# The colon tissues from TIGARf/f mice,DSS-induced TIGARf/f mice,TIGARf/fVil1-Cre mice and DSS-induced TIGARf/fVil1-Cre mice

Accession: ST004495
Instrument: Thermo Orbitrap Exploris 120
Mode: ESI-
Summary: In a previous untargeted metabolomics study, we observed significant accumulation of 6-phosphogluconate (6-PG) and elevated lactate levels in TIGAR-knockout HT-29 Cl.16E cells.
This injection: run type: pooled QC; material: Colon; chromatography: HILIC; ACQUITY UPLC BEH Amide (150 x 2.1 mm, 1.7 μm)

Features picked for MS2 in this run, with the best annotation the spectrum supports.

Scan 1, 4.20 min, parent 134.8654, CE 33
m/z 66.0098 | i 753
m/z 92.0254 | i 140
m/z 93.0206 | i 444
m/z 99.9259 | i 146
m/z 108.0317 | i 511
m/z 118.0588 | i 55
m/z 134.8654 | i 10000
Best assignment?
Unassigned.

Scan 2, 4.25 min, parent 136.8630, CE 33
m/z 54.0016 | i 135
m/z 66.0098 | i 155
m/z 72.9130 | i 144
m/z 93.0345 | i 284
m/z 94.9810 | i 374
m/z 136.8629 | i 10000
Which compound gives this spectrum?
Unassigned.

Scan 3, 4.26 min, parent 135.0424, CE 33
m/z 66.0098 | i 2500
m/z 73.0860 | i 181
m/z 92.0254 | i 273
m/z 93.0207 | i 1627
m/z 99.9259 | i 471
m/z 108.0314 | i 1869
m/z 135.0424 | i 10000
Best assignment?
Likely formula C4H4N6 ([M-H]-, ion C4H3N6-). Estimated probability 0.98.

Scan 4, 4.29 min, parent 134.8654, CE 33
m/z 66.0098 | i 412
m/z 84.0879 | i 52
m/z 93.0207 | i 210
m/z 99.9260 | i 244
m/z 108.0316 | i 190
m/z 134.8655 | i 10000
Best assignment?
No confident match or formula.

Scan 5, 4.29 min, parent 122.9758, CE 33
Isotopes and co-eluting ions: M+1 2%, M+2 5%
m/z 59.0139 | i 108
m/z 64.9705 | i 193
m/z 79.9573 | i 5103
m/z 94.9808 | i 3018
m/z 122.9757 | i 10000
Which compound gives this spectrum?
Likely formula C2H4O4S ([M-H]-, ion C2H3O4S-). Likely class: Organic sulfonic acids and derivatives. Estimated probability 1.00.
Peak formulas, by exact mass: 94.9808 CH3O3S- (loss of CO) | 122.9757 C2H3O4S- (precursor)
Chance of each structure for C2H4O4S [M-H]-: Sulfoacetaldehyde, O=CCS(=O)(=O)O (0.48) | oxirane-2-sulfonic acid, O=S(=O)(O)C1CO1 (0.04) | other (0.48)

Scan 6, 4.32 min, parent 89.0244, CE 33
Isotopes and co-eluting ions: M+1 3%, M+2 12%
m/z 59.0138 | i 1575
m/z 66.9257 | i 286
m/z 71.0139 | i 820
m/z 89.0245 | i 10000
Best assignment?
Likely formula C3H6O3 ([M-H]-, ion C3H5O3-). Estimated probability 0.91.
Peak formulas, by exact mass: 59.0138 C2H3O2- (loss of CH2O) | 71.0139 C3H3O2- (loss of H2O) | 89.0245 C3H5O3- (precursor)
Chance of each structure for C3H6O3 [M-H]-: cyclopropane-1,1,2-triol, OC1CC1(O)O (0.18) | Dihydroxyacetone, O=C(CO)CO (0.12) | 3-(hydroxymethyl)oxiran-2-ol, OCC1OC1O (0.11) | other (0.59)

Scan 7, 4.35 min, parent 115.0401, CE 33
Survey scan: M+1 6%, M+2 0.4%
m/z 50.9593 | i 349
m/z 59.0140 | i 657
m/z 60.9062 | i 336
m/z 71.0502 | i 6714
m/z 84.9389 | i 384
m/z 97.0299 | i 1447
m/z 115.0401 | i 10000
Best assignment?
The ion is C5H7O3-. Estimated probability 1.00.
Peak formulas, by exact mass: 59.0140 C2H3O2- (loss of C3H4O) | 71.0502 C4H7O- (loss of CO2) | 97.0299 C5H5O2- (loss of H2O) | 115.0401 C5H7O3- (precursor)

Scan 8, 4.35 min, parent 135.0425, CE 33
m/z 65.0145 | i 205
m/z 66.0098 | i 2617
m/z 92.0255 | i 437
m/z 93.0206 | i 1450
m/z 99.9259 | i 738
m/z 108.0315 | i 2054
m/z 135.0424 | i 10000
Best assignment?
Likely formula C4H4N6 ([M-H]-, ion C4H3N6-). Estimated probability 0.98.

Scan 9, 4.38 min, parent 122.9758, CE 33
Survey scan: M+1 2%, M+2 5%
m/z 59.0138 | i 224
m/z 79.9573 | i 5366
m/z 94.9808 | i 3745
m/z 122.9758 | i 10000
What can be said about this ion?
Likely formula C2H4O4S ([M-H]-, ion C2H3O4S-). Likely class: Organic sulfonic acids and derivatives. Estimated probability 0.99.
Peak formulas, by exact mass: 59.0138 C2H3O2- (loss of O2S) | 94.9808 CH3O3S- (loss of CO) | 122.9758 C2H3O4S- (precursor)
Chance of each structure for C2H4O4S [M-H]-: Sulfoacetaldehyde, O=CCS(=O)(=O)O (0.48) | oxirane-2-sulfonic acid, O=S(=O)(O)C1CO1 (0.04) | other (0.48)

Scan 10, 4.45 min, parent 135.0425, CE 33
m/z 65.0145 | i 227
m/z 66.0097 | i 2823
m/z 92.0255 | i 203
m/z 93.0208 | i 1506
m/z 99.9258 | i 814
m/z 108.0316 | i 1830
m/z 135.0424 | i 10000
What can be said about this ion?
Likely formula C4H4N6 ([M-H]-, ion C4H3N6-). Estimated probability 0.98.

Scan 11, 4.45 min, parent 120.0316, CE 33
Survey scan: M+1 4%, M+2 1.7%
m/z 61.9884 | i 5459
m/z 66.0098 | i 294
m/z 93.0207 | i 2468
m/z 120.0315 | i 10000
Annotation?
Not annotated.

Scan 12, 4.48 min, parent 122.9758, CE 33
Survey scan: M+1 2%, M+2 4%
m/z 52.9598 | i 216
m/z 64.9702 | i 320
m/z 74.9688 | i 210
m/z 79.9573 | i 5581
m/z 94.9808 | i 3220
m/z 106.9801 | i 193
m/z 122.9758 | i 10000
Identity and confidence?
Likely formula C2H4O4S ([M-H]-, ion C2H3O4S-). Likely class: Organic sulfonic acids and derivatives. Estimated probability 0.99.
Peak formulas, by exact mass: 64.9702 HO2S- (loss of C2H2O2) | 94.9808 CH3O3S- (loss of CO) | 122.9758 C2H3O4S- (precursor)
Chance of each structure for C2H4O4S [M-H]-: Sulfoacetaldehyde, O=CCS(=O)(=O)O (0.48) | oxirane-2-sulfonic acid, O=S(=O)(O)C1CO1 (0.04) | other (0.48)

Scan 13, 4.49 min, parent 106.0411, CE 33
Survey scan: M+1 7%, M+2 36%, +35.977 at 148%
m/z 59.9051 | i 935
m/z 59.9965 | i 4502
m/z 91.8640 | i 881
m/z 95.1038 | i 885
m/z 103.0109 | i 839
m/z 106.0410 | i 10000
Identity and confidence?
Unassigned.

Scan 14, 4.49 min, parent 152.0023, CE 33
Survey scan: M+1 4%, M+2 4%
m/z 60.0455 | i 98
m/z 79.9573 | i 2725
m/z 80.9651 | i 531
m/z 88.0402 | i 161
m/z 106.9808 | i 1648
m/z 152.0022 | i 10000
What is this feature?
Likely formula C3H7NO4S ([M-H]-, ion C3H6NO4S-). Likely class: Organic sulfonic acids and derivatives. Estimated probability 1.00.
Peak formulas, by exact mass: 80.9651 HO3S- (loss of C3H5NO) | 88.0402 C3H6NO2- (loss of O2S) | 106.9808 C2H3O3S- (loss of CH3NO) | 152.0022 C3H6NO4S- (precursor)
Chance of each structure for C3H7NO4S [M-H]-: 2-formamidoethanesulfonic acid, O=CNCCS(=O)(=O)O (in silico) (0.19) | other (0.81)

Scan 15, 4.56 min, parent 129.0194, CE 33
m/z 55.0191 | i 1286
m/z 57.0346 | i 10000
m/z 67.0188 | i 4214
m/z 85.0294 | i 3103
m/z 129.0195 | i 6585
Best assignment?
The ion is C5H5O4-. Estimated probability 1.00.
Peak formulas, by exact mass: 55.0191 C3H3O- (loss of C2H2O3) | 57.0346 C3H5O- (loss of C2O3) | 67.0188 C4H3O- (loss of CH2O3) | 85.0294 C4H5O2- (loss of CO2) | 129.0195 C5H5O4- (precursor)

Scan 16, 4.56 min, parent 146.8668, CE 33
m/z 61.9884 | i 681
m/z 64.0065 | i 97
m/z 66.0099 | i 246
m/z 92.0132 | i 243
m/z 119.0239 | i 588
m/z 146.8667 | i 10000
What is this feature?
Unknown.

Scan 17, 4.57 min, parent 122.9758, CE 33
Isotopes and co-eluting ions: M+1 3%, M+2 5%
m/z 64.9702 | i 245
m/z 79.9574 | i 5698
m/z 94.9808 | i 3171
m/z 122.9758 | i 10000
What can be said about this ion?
Likely formula C2H4O4S ([M-H]-, ion C2H3O4S-). Likely class: Organic sulfonic acids and derivatives. Estimated probability 1.00.
Peak formulas, by exact mass: 64.9702 HO2S- (loss of C2H2O2) | 94.9808 CH3O3S- (loss of CO) | 122.9758 C2H3O4S- (precursor)
Chance of each structure for C2H4O4S [M-H]-: Sulfoacetaldehyde, O=CCS(=O)(=O)O (0.48) | oxirane-2-sulfonic acid, O=S(=O)(O)C1CO1 (0.04) | other (0.48)

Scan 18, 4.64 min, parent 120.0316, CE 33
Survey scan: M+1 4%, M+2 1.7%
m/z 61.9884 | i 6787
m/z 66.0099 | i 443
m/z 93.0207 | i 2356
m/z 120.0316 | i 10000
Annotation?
Unassigned.

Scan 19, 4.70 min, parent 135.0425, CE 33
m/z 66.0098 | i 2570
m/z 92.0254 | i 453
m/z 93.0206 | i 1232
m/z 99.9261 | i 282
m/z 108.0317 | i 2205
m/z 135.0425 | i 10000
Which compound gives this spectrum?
Likely formula C4H4N6 ([M-H]-, ion C4H3N6-). Estimated probability 0.96.
Chance of each structure for C4H4N6 [M-H]-: [1,2,4]triazolo[1,5-a][1,3,5]triazin-7-amine, Nc1ncnc2ncnn12 (0.05) | 4,6-diamino-1,3,5-triazine-2-carbonitrile, N#Cc1nc(N)nc(N)n1 (0.05) | N=c1nc2nc[nH]nc-2[nH]1 (in silico) (0.03) | other (0.87)

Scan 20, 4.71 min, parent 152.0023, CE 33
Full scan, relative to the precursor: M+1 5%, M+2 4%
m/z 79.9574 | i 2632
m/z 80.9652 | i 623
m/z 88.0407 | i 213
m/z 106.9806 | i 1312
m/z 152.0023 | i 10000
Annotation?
Likely formula C3H7NO4S ([M-H]-, ion C3H6NO4S-). Likely class: Organic sulfonic acids and derivatives. Estimated probability 1.00.
Peak formulas, by exact mass: 80.9652 HO3S- (loss of C3H5NO) | 88.0407 C3H6NO2- (loss of O2S) | 106.9806 C2H3O3S- (loss of CH3NO) | 152.0023 C3H6NO4S- (precursor)
Chance of each structure for C3H7NO4S [M-H]-: 2-formamidoethanesulfonic acid, O=CNCCS(=O)(=O)O (in silico) (0.19) | other (0.81)

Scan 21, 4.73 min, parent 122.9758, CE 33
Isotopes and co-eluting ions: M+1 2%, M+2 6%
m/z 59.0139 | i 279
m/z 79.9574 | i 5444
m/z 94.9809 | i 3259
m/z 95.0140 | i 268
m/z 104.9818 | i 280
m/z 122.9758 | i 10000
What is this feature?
Likely formula C2H4O4S ([M-H]-, ion C2H3O4S-). Likely class: Organic sulfonic acids and derivatives. Estimated probability 0.99.
Peak formulas, by exact mass: 59.0139 C2H3O2- (loss of O2S) | 94.9809 CH3O3S- (loss of CO) | 122.9758 C2H3O4S- (precursor)
Chance of each structure for C2H4O4S [M-H]-: Sulfoacetaldehyde, O=CCS(=O)(=O)O (0.48) | oxirane-2-sulfonic acid, O=S(=O)(O)C1CO1 (0.04) | other (0.48)

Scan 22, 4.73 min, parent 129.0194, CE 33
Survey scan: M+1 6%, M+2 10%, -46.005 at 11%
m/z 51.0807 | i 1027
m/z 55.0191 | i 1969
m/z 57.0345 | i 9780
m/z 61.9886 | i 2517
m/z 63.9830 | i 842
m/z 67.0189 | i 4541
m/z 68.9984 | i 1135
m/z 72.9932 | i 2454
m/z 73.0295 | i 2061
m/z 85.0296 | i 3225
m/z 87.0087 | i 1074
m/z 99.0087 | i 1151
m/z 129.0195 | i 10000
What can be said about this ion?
The ion is C5H5O4-. Estimated probability 1.00.
Peak formulas, by exact mass: 55.0191 C3H3O- (loss of C2H2O3) | 57.0345 C3H5O- (loss of C2O3) | 67.0189 C4H3O- (loss of CH2O3) | 68.9984 C3HO2- (loss of C2H4O2) | 72.9932 C2HO3- (loss of C3H4O) | 73.0295 C3H5O2- (loss of C2O2) | 85.0296 C4H5O2- (loss of CO2) | 87.0087 C3H3O3- (loss of C2H2O) | 99.0087 C4H3O3- (loss of CH2O) | 129.0195 C5H5O4- (precursor)

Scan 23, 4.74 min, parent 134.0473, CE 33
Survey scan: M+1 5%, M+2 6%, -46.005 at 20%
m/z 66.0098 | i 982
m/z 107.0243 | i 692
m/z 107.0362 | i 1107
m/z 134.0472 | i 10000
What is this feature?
The ion is C5H4N5-. Estimated probability 1.00.
Peak formulas, by exact mass: 107.0362 C4H3N4- (loss of HCN) | 134.0472 C5H4N5- (precursor)

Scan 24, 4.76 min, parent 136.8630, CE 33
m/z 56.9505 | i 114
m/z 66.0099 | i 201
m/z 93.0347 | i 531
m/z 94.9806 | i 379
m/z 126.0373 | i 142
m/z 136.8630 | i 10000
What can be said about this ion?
No confident match or formula.

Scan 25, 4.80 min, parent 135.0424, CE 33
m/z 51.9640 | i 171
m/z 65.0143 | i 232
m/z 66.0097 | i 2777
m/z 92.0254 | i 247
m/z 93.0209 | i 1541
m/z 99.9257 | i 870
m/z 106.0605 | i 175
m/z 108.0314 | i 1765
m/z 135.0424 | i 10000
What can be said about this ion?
Likely formula C4H4N6 ([M-H]-, ion C4H3N6-). Estimated probability 0.97.

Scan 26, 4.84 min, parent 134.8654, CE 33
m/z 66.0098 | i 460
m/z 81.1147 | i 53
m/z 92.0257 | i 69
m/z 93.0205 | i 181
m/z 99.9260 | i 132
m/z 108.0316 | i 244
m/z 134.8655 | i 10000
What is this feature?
Not annotated.

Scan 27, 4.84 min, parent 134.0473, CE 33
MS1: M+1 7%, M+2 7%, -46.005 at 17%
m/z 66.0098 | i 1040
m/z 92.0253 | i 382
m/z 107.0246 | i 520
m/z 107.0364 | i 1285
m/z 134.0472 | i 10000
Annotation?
The ion is C5H4N5-. Estimated probability 1.00.
Peak formulas, by exact mass: 92.0253 C4H2N3- (loss of CH2N2) | 107.0364 C4H3N4- (loss of HCN) | 134.0472 C5H4N5- (precursor)

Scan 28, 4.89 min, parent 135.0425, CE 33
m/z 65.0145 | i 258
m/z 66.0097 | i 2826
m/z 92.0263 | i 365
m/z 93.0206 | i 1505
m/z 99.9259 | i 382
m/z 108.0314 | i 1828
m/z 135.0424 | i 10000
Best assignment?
Likely formula C4H4N6 ([M-H]-, ion C4H3N6-). Estimated probability 0.98.

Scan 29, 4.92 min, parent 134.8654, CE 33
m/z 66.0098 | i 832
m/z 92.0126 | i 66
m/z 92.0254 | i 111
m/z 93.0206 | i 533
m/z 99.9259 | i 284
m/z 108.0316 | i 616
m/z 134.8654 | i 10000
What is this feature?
Unknown.
